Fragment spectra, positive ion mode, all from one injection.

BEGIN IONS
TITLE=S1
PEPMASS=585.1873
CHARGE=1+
293.0949 999
132.0632 150
294.0975 132
114.0537 83 C5H8NO2+
END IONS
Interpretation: Composition C20H33N4O16+; not identified further. (p = 0.98). RT 1.4 min.

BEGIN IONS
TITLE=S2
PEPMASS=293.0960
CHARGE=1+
132.0624 999
160.0594 524 C6H10NO4+ (piece *CCN(CC(=O)O)CC(=O)O)
114.0535 325 C5H8NO2+ loss of C5H9NO6
293.0933 137
102.0495 117
133.0651 42
END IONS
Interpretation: [M+H]+, C10H16N2O8, O=C(O)CN(CCN(CC(=O)O)CC(=O)O)CC(=O)O, EDTA [level 2]. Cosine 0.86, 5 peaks. RT 1.6 min.

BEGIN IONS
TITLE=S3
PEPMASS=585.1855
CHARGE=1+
293.0946 999
132.0632 147
294.0984 146
114.0539 103 C5H8NO2+
END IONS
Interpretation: Composition C20H33N4O16+; not identified further. Class: Carboxylic acids and derivatives. (p = 0.98). RT 1.9 min.

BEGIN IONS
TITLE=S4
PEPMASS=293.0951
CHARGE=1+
132.0632 999
160.0583 436 C6H10NO4+ (piece *CCN(CC(=O)O)CC(=O)O)
114.0529 380
293.0930 195
102.0505 146
101.0396 54
133.0677 52
END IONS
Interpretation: Putatively EDTA (C10H16N2O8, [M+H]+): O=C(O)CN(CCN(CC(=O)O)CC(=O)O)CC(=O)O. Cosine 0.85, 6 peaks. RT 2.8 min.

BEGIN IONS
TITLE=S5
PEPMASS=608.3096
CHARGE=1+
415.2507 999 C18H39O10+ loss of C6H11NO6
416.2530 194
608.3090 175 C24H50NO16+ precursor
END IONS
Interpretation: Ion C24H50NO16+, likely [M+NH4]+ of C24H46O16; structure open. (p = 0.95). RT 4.1 min.
Chance of each structure for C24H46O16 [M+NH4]+: O=C(O)C1OC(OCCOCCOCCOCCOCCOCCOCCOCCOCCO)C(O)C(O)C1O (in silico), p=0.19 | not listed, p=0.81

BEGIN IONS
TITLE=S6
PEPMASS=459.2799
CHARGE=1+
133.0841 999 C6H13O3+
459.2757 308 C20H43O11+ precursor
103.0370 202 C4H7O3+
415.2468 135
89.0551 100
327.1974 65 C14H31O8+ loss of C6H12O3
134.0891 65
371.2246 65 C16H35O9+ loss of C4H8O2
177.1102 62 C8H17O4+
131.0684 51 C6H11O3+
283.1768 45 C12H27O7+ loss of C8H16O4
443.2058 41
END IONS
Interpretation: Composition C20H43O11+; not identified further. Class: Organooxygen compounds. (p = 0.99). RT 4.8 min.

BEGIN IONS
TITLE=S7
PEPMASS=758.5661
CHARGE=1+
758.5586 999 C42H81NO8P+ precursor
124.9995 70 C2H6O4P+
264.2708 69
380.2510 67
184.0735 44
688.0433 41
437.2567 37
480.1185 35
416.1727 34
456.9433 33
91.0513 32
184.1471 32
468.8876 32
594.8624 32
416.2823 30
562.0327 30
509.0736 29
748.2455 29
369.2055 28
541.8058 28
355.9487 27
659.1088 27
721.1548 27
194.0836 27
296.2534 27
323.1448 27
587.7769 27
379.9735 26
463.1491 26
395.2742 25
372.8409 25
492.0329 25
606.6130 25
266.1694 24
328.1921 24
409.2190 24
END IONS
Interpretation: PC 34:2, C42H80NO8P, [M+H]+; phosphatidylcholine by its class-specific fragments. RT 13.3 min.

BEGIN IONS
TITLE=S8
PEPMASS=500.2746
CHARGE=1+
359.2558 999 C23H35O3+ loss of C2H8NO4P
360.2562 167
98.9795 141
455.2121 108
362.2757 104
361.2703 92 C23H37O3+ loss of C2H6NO4P
285.2180 89 C20H29O+
328.2532 85
394.1081 76
321.2434 71 C20H33O3+ loss of C5H10NO4P
342.9156 71
103.0450 69
485.2466 69
373.8387 68
119.0788 63
319.9118 62
372.0933 62
482.1888 59
409.8713 55
293.0196 53
117.0690 50 C9H9+
456.2274 50
444.9787 49
115.0524 46 C9H7+
382.0233 46
465.8717 42
304.2580 40
401.8711 40
END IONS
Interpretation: [M+H]+ of LPE 20:5, C25H42NO7P (rule-based lipid annotation). RT 13.6 min.

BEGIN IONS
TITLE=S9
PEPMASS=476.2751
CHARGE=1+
335.2541 999 C21H35O3+ loss of C2H8NO4P
336.2624 155 C17H39NO3P+ loss of C6H4O4
458.2654 133 C23H41NO6P+ loss of H2O
346.0039 89
102.0791 87
261.2077 85
390.8687 82
98.9781 73
304.2552 73
109.0998 72 C8H13+
333.2132 68
434.2377 66
91.0520 65
299.2452 63
351.1877 63
440.1197 60
337.0687 58
417.9279 55
337.2480 51 C17H38O4P+ loss of C6H5NO3
335.9871 49
431.2518 49 C22H40O6P+ loss of CH3NO
349.8510 48
364.9886 48
302.2188 46
317.2405 46
435.8172 44
476.2715 44 C23H43NO7P+ precursor
344.8394 43
410.8401 43
474.5179 43
370.9881 41
399.9974 41
442.9052 41
END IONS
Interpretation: lysophosphatidylethanolamine; LPE 18:3; C23H42NO7P; [M+H]+. RT 13.6 min.

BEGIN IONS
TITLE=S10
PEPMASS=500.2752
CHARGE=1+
359.2544 999 C23H35O3+ loss of C2H8NO4P
360.2613 239 C19H39NO3P+ loss of C6H4O4
285.2046 139 C16H29O4+
328.2628 81 C22H34NO+ loss of C3H9O6P
105.0625 80
455.2190 79 C23H36O7P+ loss of C2H7N
482.2661 66 C25H41NO6P+ loss of H2O
361.2684 59
438.2209 51
171.1637 49
391.8779 47
386.1356 46 C17H25NO7P+ loss of C8H18
439.2002 44
116.1508 43
129.0561 42
345.9933 41
91.0490 41
95.0796 41
END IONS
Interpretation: Fragments are those of a lysophosphatidylethanolamine. Mass fits LPE 20:5, C25H42NO7P, as [M+H]+. RT 13.6 min.

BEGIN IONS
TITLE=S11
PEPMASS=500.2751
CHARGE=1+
359.2545 999 C23H35O3+ loss of C2H8NO4P
455.2160 394 C23H36O7P+ loss of C2H7N
360.2531 172 C22H34NO3+ loss of C3H9O4P
456.2147 132 C22H35NO7P+ loss of C3H8
498.2615 111
328.2706 100
361.2834 77
329.2855 76 C23H37O+ loss of C2H6NO6P
444.0761 74
327.9335 68
498.4122 65
267.8964 61
305.9230 61
387.8191 59
500.2791 57 C25H43NO7P+ precursor
456.8829 56
331.2792 51
360.4214 51
427.8719 51
468.9981 50
98.9753 48
439.1401 48
458.1552 48
309.9072 47
313.3013 47
444.3010 47
48.0745 46
357.8683 46
385.9871 45
437.2193 45
108.0793 42 C7H10N+
335.2472 42
375.2380 42
326.8834 41
432.9205 41
374.8199 40
END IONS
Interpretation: Fragments are those of a lysophosphatidylethanolamine. Mass fits LPE 20:5, C25H42NO7P, as [M+H]+. RT 13.7 min.

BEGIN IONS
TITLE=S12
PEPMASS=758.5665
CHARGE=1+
758.5670 999 C42H81NO8P+ precursor
124.9932 59
184.0724 41 C5H15NO4P+
666.2477 28
756.5342 26
86.0920 23
496.3359 23 C24H51NO7P+
542.3106 22
668.2505 18
105.1096 18
337.8365 14
431.8023 13
575.6725 12
560.2641 12
467.2055 11
756.6654 11
498.2543 11
755.6330 11
95.0644 10
276.0684 10
529.1686 10
104.1089 10
536.9874 10
554.3112 10
686.2346 10
519.3438 10 C27H52O7P+
619.9619 10
585.2589 9
604.0723 9
641.7106 9
399.8376 9
707.2781 9
724.2890 9
454.2841 8
693.0865 8
338.2802 8
END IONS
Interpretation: phosphatidylcholine; PC 34:2; C42H80NO8P; [M+H]+. RT 15.0 min.

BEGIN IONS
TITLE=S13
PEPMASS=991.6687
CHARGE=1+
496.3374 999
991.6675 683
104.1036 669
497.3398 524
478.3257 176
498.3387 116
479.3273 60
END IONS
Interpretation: Composition C48H101N2O14P2+; not identified further. (p = 0.98). RT 15.2 min.

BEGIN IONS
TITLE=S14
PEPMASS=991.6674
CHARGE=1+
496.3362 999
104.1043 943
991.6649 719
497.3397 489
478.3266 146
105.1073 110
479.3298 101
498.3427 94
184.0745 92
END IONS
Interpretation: Composition C48H101N2O14P2+; not identified further. (p = 0.98). RT 15.3 min.

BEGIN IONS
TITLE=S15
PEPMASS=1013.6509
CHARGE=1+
104.1055 999 C5H14NO+
459.2445 974
518.3145 498
1013.6447 410 C48H100N2NaO14P2+ precursor
496.3362 337
460.2558 301
519.3207 177
991.6573 128
497.3507 63
478.3129 51
992.6668 48
378.9777 45
461.2533 42
510.3449 40
END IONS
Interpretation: Composition C48H100N2NaO14P2+; not identified further. (p = 0.99). RT 15.3 min.

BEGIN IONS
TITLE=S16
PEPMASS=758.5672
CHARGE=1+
758.5653 999 C42H81NO8P+ precursor
124.9979 48 C2H6O4P+
756.5474 41
184.0703 29
496.3198 20
104.1043 17
98.9818 12
480.3159 10
567.2209 10
123.1197 9
522.3995 9
389.3536 8
403.8841 8
711.0939 8
739.2520 8
755.5717 8
339.3207 7
434.1851 7
307.9861 7
503.3162 7 C26H48O7P+
667.2361 7
313.2353 6 C18H33O4+
480.9353 6
593.2390 6
749.1365 6
663.3348 6
755.1137 6
677.5800 6
291.9391 5
552.1581 5
712.2169 5
287.0738 5
END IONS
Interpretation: Fragments are those of a phosphatidylcholine. Mass fits PC 34:2, C42H80NO8P, as [M+H]+. RT 15.5 min.

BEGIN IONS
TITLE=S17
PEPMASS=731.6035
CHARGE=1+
731.6042 999 C41H84N2O6P+ precursor
184.0731 107 C5H15NO4P+
729.5823 101
125.0086 60
555.3849 39
98.9763 38
496.3396 38
310.8946 35
104.1040 34
316.9851 34
592.1042 34
295.0562 33
503.2899 33
289.0182 32
117.0683 32 C9H9+
714.2085 32
347.9742 31
728.3403 31
668.7883 30
331.9998 29
502.1912 29
566.2427 29
118.0678 29
473.7924 28
518.3399 28
633.3177 26
669.2428 26
729.8668 25
616.9722 23
715.4120 23
555.0110 22
611.2603 22
343.8887 21
522.3409 21
571.8436 21
713.6226 21
END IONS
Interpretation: [M+H]+ of SM 36:1;O2, C41H83N2O6P (rule-based lipid annotation). Sum composition; the individual chains are not resolved. RT 15.6 min.

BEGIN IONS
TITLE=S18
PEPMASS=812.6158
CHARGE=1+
812.6111 999 C46H87NO8P+ precursor
184.0715 107 C5H15NO4P+
262.1183 80 C11H21NO4P+
522.3499 80 C26H53NO7P+
327.8040 71
775.3874 71
544.3190 68
356.8928 66
468.9171 62
281.6945 59
448.3370 58
476.3832 57 C26H55NO4P+
737.1118 50
539.1440 45
540.9550 45
104.1025 44
385.8540 44
502.3158 41
555.2159 41
585.1763 41
424.7926 40
426.3419 39
687.0344 39
98.9752 37
341.3223 37 C25H41+
523.3413 37 C26H52O8P+
628.5252 36 C40H70NO4+ loss of C6H17O4P
675.1852 35
628.6266 33
700.4562 33
527.3829 32 C30H56O5P+
282.9131 31
627.5757 31
680.3052 31
718.3675 31
779.4987 31
END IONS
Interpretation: [M+H]+ of PC 38:3, C46H86NO8P (rule-based lipid annotation). Sum composition; the individual chains are not resolved. RT 16.0 min.

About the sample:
Source: Homo sapiens
Acquired on: micrOTOF-Q II
Preparation in this study: Venous blood extracted with acetonitrile-methanol (1:1); reverse phase C18 LC, electrospray positive mode on a micrOTOF-Q II.
Clinical group: COVID-19 (SARS-CoV-2), hospitalized
Method: reverse phase C18, ESI positive, micrOTOF-Q II
Extract: acetonitrile-methanol (1:1)
Material: blood
Dataset: Randomized clinical trial for the treatment of moderate to severe cases of the disease caused by the new coronavirus-2019 with chloroquine and placebo versus chloroquine and colchicine
Tags: SARS-CoV-2, Covid-19, chloroquine, colchicine, CoronaMassKB
